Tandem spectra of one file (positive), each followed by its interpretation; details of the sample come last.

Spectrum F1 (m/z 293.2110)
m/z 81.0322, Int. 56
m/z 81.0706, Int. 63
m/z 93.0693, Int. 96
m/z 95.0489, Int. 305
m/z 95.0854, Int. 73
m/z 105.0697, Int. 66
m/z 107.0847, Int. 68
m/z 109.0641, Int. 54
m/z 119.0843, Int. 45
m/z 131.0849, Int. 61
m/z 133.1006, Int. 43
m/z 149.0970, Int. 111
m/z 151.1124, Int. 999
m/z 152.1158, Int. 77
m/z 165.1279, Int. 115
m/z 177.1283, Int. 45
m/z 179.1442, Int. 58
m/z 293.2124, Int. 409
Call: The ion is C18H29O3+. Eluted at 6.3 min.
Peak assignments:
  81.0322 C5H5O+
  81.0706 C6H9+
  93.0693 C7H9+
  95.0489 C6H7O+
  95.0854 C7H11+
  105.0697 C8H9+
  107.0847 C8H11+
  109.0641 C7H9O+
  119.0843 C9H11+
  131.0849 C10H11+
  133.1006 C10H13+
  149.0970 C10H13O+
  151.1124 C10H15O+
  165.1279 C11H17O+
  177.1283 C12H17O+
  179.1442 C12H19O+
  293.2124 precursor

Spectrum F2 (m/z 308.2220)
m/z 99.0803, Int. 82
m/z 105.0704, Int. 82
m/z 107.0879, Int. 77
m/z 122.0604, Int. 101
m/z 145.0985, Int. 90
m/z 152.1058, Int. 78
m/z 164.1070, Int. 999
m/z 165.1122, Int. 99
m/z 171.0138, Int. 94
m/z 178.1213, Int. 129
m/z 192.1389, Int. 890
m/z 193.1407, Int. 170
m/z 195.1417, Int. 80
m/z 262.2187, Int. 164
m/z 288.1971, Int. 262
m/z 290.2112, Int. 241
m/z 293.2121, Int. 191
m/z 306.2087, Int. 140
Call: The ion is C18H30NO3+. Eluted at 6.3 min.
Peak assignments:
  99.0803 C6H11O+
  105.0704 C8H9+
  122.0604 C7H8NO+
  152.1058 C9H14NO+
  164.1070 C10H14NO+
  178.1213 C11H16NO+
  192.1389 C12H18NO+
  262.2187 C17H28NO+
  290.2112 C18H28NO2+

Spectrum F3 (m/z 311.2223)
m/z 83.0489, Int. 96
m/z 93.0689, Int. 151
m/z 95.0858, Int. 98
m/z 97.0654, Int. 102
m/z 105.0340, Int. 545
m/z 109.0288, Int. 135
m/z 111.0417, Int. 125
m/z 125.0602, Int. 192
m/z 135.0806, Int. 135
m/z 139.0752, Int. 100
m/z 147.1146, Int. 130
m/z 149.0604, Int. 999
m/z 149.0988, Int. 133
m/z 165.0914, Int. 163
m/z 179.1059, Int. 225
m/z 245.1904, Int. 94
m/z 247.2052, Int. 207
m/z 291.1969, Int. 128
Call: Tentative composition C18H31O4+. Eluted at 6.5 min.
Peak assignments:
  83.0489 C5H7O+
  93.0689 C7H9+
  95.0858 C7H11+
  97.0654 C6H9O+
  105.0340 C7H5O+
  109.0288 C6H5O2+
  125.0602 C7H9O2+
  135.0806 C9H11O+
  139.0752 C8H11O2+
  149.0604 C9H9O2+
  165.0914 C10H13O2+
  179.1059 C11H15O2+
  245.1904 C17H25O+
  247.2052 C17H27O+

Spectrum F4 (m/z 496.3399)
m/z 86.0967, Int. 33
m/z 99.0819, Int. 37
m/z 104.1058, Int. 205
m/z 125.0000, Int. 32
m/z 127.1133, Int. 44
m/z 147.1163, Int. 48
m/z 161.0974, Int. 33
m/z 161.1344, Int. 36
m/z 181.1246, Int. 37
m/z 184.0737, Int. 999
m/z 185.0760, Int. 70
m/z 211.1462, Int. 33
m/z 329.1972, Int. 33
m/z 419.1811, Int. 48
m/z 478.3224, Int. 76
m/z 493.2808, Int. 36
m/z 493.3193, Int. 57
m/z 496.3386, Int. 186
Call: lysophosphatidylcholine; LPC 16:0; C24H50NO7P; [M+H]+. Branching and the place of the chain on the backbone are not determined. Eluted at 6.5 min.
Peak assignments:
  104.1058 C5H14NO+
  127.1133 C8H15O+
  147.1163 C11H15+
  184.0737 C5H15NO4P+
  496.3386 precursor

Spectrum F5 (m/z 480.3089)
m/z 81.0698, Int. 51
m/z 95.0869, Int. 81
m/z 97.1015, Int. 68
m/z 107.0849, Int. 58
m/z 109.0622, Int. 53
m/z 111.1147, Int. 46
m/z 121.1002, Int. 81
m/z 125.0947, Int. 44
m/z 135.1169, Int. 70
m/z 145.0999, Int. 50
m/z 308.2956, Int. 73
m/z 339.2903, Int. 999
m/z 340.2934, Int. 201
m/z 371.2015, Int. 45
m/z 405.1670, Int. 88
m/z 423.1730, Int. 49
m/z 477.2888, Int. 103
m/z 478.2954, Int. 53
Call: [M+H]+ of LPE 18:1, C23H46NO7P (rule-based lipid annotation). Double-bond position and branching are not determined. Eluted at 6.6 min.
Peak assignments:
  81.0698 C6H9+
  95.0869 C7H11+
  97.1015 C7H13+
  107.0849 C8H11+
  121.1002 C9H13+
  125.0947 C8H13O+
  135.1169 C10H15+
  145.0999 C11H13+
  308.2956 C20H38NO+
  339.2903 C21H39O3+

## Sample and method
Species: Homo sapiens
MS platform: maXis
Preparation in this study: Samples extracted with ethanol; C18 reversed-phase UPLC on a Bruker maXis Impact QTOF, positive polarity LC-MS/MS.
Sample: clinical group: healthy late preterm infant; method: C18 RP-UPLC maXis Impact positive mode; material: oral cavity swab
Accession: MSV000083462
